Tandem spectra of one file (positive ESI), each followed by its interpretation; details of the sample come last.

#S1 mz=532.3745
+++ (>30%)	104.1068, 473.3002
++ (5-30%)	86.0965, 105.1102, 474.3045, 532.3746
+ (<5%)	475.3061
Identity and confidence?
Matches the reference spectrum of LPC O-18:0: C26H56NO6P, ion [M+Na]+. The spectrum gives chain length, not branching or attachment site. (ether lysophosphatidylcholine). Eluted at 5.0 min.
Annotated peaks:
- m/z 86.0965 C5H12N+
- m/z 104.1068 C5H14NO+
- m/z 473.3002 C23H47NaO6P+ (C3H9N lost)
- m/z 532.3746 precursor

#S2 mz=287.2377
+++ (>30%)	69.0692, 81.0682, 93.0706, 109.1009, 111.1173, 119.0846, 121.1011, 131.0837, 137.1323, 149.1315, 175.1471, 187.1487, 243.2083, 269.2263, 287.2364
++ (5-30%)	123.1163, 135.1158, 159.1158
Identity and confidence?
The ion is C20H31O+. Estimated probability 1.00. Eluted at 5.2 min.
Possible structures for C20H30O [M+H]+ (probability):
- CC(C=CC1=C(C)CCCC1(C)C)=CCCC(C)=CC=O: 0.06
- retro-retinol, CC(C=CC=C(C)CCO)=CC=C1C(C)=CCCC1(C)C: 0.06
- not listed: 0.88
Annotated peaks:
- m/z 69.0692 C5H9+
- m/z 93.0706 C7H9+
- m/z 109.1009 C8H13+
- m/z 111.1173 C8H15+
- m/z 119.0846 C9H11+
- m/z 121.1011 C9H13+
- m/z 123.1163 C9H15+
- m/z 135.1158 C10H15+
- m/z 137.1323 C10H17+
- m/z 149.1315 C11H17+
- m/z 159.1158 C12H15+
- m/z 175.1471 C13H19+
- m/z 187.1487 C14H19+
- m/z 269.2263 C20H29+ (H2O lost)
- m/z 287.2364 precursor

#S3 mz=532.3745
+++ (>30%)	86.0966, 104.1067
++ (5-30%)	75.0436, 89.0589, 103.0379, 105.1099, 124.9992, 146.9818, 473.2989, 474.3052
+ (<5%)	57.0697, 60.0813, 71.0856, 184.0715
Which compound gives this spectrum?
Tentative: LPC O-18:0 (C26H56NO6P, [M+Na]+). Branching and the place of the chain on the backbone are not determined. Eluted at 4.9 min.
Annotated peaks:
- m/z 60.0813 C3H10N+
- m/z 86.0966 C5H12N+
- m/z 104.1067 C5H14NO+
- m/z 146.9818 C2H5NaO4P+
- m/z 473.2989 C23H47NaO6P+ (C3H9N lost)

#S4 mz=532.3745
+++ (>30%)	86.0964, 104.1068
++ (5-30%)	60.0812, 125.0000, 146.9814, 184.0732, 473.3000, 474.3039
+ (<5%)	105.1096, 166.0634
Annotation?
C26H56NO6P, [M+Na]+: LPC O-18:0 or an isomer (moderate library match). The spectrum gives chain length, not branching or attachment site. Compound class: ether lysophosphatidylcholine. Eluted at 5.0 min.
Annotated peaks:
- m/z 60.0812 C3H10N+
- m/z 86.0964 C5H12N+
- m/z 104.1068 C5H14NO+
- m/z 146.9814 C2H5NaO4P+
- m/z 473.3000 C23H47NaO6P+ (C3H9N lost)

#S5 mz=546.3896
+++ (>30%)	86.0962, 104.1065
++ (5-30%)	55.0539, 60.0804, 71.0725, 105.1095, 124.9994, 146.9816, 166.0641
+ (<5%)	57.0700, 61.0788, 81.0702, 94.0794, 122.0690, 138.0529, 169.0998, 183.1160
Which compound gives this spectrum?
Ion C27H58NNaO6P+, likely [M+Na]+ of C27H58NO6P; structure open. Estimated probability 0.96. Eluted at 5.5 min.
Annotated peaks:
- m/z 55.0539 C4H7+
- m/z 60.0804 C3H10N+
- m/z 81.0702 C6H9+
- m/z 86.0962 C5H12N+
- m/z 104.1065 C5H14NO+
- m/z 146.9816 C2H5NaO4P+

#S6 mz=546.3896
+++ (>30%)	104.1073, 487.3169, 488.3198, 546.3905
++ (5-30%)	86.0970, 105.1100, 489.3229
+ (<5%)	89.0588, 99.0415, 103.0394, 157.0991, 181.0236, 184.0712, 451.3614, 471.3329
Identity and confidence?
Ion C27H58NNaO6P+, likely [M+Na]+ of C27H58NO6P; structure open. Class: Glycerophospholipids. Estimated probability 0.97. Eluted at 5.5 min.
Possible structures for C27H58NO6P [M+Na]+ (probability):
- Edelfosine, CCCCCCCCCCCCCCCCCCOCC(COP(=O)([O-])OCC[N+](C)(C)C)OC: 0.46
- not listed: 0.54
Annotated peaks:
- m/z 86.0970 C5H12N+
- m/z 103.0394 C4H7O3+
- m/z 104.1073 C5H14NO+
- m/z 487.3169 C24H49NaO6P+ (C3H9N lost)
- m/z 546.3905 precursor

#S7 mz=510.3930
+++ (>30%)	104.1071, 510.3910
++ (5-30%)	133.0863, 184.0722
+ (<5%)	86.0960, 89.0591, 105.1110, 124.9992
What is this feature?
[M+H]+ of LPC O-18:0, C26H56NO6P; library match, given at the level the spectrum supports. The spectrum gives chain length, not branching or attachment site. Eluted at 5.0 min.
Annotated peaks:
- m/z 86.0960 C5H12N+
- m/z 104.1071 C5H14NO+
- m/z 124.9992 C2H6O4P+
- m/z 510.3910 precursor

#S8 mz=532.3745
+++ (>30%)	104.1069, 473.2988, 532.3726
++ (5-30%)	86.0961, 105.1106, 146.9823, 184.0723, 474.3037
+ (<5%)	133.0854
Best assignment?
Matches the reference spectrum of LPC O-18:0: C26H56NO6P, ion [M+Na]+. Eluted at 5.1 min.
Annotated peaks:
- m/z 86.0961 C5H12N+
- m/z 104.1069 C5H14NO+
- m/z 146.9823 C2H5NaO4P+
- m/z 473.2988 C23H47NaO6P+ (C3H9N lost)
- m/z 532.3726 precursor

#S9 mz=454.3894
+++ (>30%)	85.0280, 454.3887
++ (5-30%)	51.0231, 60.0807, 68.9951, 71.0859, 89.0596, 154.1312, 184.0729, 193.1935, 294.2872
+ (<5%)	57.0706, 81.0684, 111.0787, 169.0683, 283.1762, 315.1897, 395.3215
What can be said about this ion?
The ion is C27H52NO4+. Class: Fatty Acyls. Estimated probability 0.97. Eluted at 5.1 min.
Annotated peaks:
- m/z 51.0231 C4H3+
- m/z 57.0706 C4H9+
- m/z 60.0807 C3H10N+
- m/z 71.0859 C5H11+
- m/z 85.0280 C4H5O2+
- m/z 454.3887 precursor

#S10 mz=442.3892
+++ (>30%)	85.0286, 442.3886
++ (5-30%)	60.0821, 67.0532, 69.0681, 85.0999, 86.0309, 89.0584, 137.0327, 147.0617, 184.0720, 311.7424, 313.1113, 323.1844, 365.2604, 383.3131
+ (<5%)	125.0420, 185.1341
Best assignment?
[M+H]+ of CAR 19:0, C26H51NO4 (rule-based lipid annotation). Branching and the place of the chain on the backbone are not determined. Eluted at 5.1 min.
Annotated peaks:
- m/z 67.0532 C5H7+
- m/z 85.0286 C4H5O2+
- m/z 442.3886 precursor

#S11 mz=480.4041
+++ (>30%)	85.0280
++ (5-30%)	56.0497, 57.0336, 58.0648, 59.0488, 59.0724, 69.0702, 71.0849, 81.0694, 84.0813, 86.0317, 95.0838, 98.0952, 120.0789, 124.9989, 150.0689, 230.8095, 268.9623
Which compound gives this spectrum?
The ion is C29H54NO4+. Class: Fatty Acyls. Estimated probability 0.95. Eluted at 5.2 min.
Annotated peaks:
- m/z 56.0497 C3H6N+
- m/z 57.0336 C3H5O+
- m/z 58.0648 C3H8N+
- m/z 59.0488 C3H7O+
- m/z 69.0702 C5H9+
- m/z 71.0849 C5H11+
- m/z 81.0694 C6H9+
- m/z 84.0813 C5H10N+
- m/z 85.0280 C4H5O2+

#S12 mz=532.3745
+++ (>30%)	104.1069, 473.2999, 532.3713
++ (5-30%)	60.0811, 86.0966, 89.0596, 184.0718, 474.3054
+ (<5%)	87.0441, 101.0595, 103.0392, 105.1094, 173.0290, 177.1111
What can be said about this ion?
[M+Na]+ of C26H56NO6P. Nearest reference: LPC O-18:0; the fit is partial. Branching and the place of the chain on the backbone are not determined. Compound class: ether lysophosphatidylcholine. Eluted at 5.1 min.
Annotated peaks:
- m/z 60.0811 C3H10N+
- m/z 86.0966 C5H12N+
- m/z 104.1069 C5H14NO+
- m/z 473.2999 C23H47NaO6P+ (C3H9N lost)
- m/z 532.3713 precursor

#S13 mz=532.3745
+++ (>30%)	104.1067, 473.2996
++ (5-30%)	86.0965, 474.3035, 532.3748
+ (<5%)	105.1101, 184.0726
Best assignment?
Lipid LPC O-18:0 (C26H56NO6P, [M+Na]+), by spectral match. Branching and the place of the chain on the backbone are not determined. Compound class: ether lysophosphatidylcholine. Eluted at 5.0 min.
Annotated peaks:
- m/z 86.0965 C5H12N+
- m/z 104.1067 C5H14NO+
- m/z 473.2996 C23H47NaO6P+ (C3H9N lost)
- m/z 532.3748 precursor

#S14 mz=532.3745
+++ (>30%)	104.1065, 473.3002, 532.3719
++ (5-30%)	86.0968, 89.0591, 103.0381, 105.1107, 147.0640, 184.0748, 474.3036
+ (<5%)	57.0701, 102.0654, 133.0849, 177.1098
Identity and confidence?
[M+Na]+ of C26H56NO6P. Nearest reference: LPC O-18:0; the fit is partial. (ether lysophosphatidylcholine). Eluted at 5.1 min.
Annotated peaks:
- m/z 86.0968 C5H12N+
- m/z 104.1065 C5H14NO+
- m/z 473.3002 C23H47NaO6P+ (C3H9N lost)
- m/z 532.3719 precursor

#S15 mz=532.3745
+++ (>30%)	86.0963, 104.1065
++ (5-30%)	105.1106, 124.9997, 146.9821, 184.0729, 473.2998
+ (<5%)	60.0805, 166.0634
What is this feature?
[M+Na]+ of C26H56NO6P. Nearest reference: LPC O-18:0; the fit is partial. The spectrum gives chain length, not branching or attachment site. Class: ether lysophosphatidylcholine. Eluted at 5.0 min.
Annotated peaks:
- m/z 60.0805 C3H10N+
- m/z 86.0963 C5H12N+
- m/z 104.1065 C5H14NO+
- m/z 146.9821 C2H5NaO4P+
- m/z 473.2998 C23H47NaO6P+ (C3H9N lost)

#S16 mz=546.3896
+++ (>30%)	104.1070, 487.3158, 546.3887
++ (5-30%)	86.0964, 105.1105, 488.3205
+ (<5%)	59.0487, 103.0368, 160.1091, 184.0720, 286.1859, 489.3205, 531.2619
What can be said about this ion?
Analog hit: LPC O-18:0 | [M+Na]+ | delta +14.0157 | +CH2. Formula C27H58NO6P, [M+Na]+. Likely change: one more CH2 (methylated form or homolog). The scaffold is a hypothesis. Eluted at 5.5 min.
Annotated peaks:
- m/z 86.0964 C5H12N+
- m/z 104.1070 C5H14NO+
- m/z 487.3158 C24H49NaO6P+ (C3H9N lost)
- m/z 546.3887 precursor

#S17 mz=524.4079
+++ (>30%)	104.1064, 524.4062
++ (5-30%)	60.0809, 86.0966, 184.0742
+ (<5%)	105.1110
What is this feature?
The ion is C27H59NO6P+. Class: Glycerophospholipids. Estimated probability 1.00. Eluted at 5.2 min.
Annotated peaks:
- m/z 60.0809 C3H10N+
- m/z 86.0966 C5H12N+
- m/z 104.1064 C5H14NO+
- m/z 524.4062 precursor

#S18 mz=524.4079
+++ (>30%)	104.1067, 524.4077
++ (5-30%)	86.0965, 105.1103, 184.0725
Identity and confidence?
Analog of LPC O-18:0; mass difference +14.0157, +CH2. Formula C27H58NO6P, [M+H]+. Most simply one more CH2 (methylated form or homolog), position undetermined. Eluted at 5.4 min.
Annotated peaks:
- m/z 86.0965 C5H12N+
- m/z 104.1067 C5H14NO+
- m/z 524.4077 precursor

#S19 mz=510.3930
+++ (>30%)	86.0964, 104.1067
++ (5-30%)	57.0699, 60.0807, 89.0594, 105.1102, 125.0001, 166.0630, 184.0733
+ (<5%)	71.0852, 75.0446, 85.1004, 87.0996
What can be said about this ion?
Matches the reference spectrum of LPC O-18:0: C26H56NO6P, ion [M+H]+. Eluted at 5.2 min.
Annotated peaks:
- m/z 57.0699 C4H9+
- m/z 60.0807 C3H10N+
- m/z 71.0852 C5H11+
- m/z 75.0446 C3H7O2+
- m/z 85.1004 C6H13+
- m/z 86.0964 C5H12N+
- m/z 104.1067 C5H14NO+
- m/z 125.0001 C2H6O4P+

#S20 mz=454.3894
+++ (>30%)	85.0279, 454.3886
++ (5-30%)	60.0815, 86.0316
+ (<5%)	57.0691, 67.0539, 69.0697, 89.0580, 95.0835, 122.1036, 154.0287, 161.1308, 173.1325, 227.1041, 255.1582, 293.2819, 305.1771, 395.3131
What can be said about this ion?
Level 3: CAR 20:1 | C27H51NO4 | [M+H]+. The chain is known only by its carbons and double bonds. Eluted at 5.0 min.
Annotated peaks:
- m/z 57.0691 C4H9+
- m/z 60.0815 C3H10N+
- m/z 67.0539 C5H7+
- m/z 69.0697 C5H9+
- m/z 85.0279 C4H5O2+
- m/z 173.1325 C13H17+
- m/z 395.3131 C24H43O4+ (C3H9N lost)
- m/z 454.3886 precursor

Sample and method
Sample origin: Tunicata
Instrument: 6545 Q-TOF LC/MS
Preparation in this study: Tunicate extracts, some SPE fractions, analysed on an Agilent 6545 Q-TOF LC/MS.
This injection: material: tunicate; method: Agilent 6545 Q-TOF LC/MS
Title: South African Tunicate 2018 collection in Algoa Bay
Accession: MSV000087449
